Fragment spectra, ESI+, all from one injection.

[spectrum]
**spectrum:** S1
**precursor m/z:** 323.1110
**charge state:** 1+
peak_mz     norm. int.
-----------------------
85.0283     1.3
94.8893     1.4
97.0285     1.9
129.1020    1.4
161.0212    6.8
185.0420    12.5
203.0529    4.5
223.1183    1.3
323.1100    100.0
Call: No confident match or formula. tR 2.3 min.

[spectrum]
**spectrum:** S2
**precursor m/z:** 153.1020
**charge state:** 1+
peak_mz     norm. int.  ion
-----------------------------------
109.0762    24.1        C6H9N2+ loss of C2H4O
111.9685    5.2
125.0710    3.7
135.0918    100.0       C8H11N2+ loss of H2O
153.1023    44.4        precursor
Call: The ion is C8H13N2O+. tR 2.4 min.

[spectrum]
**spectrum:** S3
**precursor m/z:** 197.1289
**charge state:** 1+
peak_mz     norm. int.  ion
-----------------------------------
70.0655     1.9
84.0810     7.0         C5H10N+ loss of C5H7NO2
94.0653     3.1         C6H8N+ loss of C4H9NO2
113.9637    2.2
123.0917    20.9        C7H11N2+ loss of C3H6O2
130.0863    3.0         C6H12NO2+ loss of C4H5N
132.9585    2.0
134.0964    24.6        C9H12N+ loss of CH5NO2
135.0915    4.6         C8H11N2+ loss of C2H6O2
136.0758    17.1        C8H10NO+ loss of C2H7NO
136.1001    2.2
137.0709    11.2        C7H9N2O+ loss of C3H8O
149.1073    6.9         C9H13N2+ loss of CH4O2
151.0867    2.3
151.1230    3.2         C9H15N2+ loss of CH2O2
153.1027    3.7         C8H13N2O+ loss of C2H4O
154.0863    8.8         C8H12NO2+ loss of C2H5N
155.0932    3.2
159.0913    2.4
161.1074    22.5        C10H13N2+ loss of 2 H2O
162.0551    4.7
179.0824    2.5
179.1181    61.9        C10H15N2O+ loss of H2O
180.0656    5.1
197.1286    100.0       precursor
Call: The ion is C10H17N2O2+. tR 2.4 min.

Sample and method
Mass spectrometer: Q Exactive
Study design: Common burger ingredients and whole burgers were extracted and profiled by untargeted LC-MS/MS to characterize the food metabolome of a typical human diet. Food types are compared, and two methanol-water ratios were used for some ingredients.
Extract: methanol-water 1:1
Material: Fries
Method: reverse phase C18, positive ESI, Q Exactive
Dataset: Burger ingredients common human diet
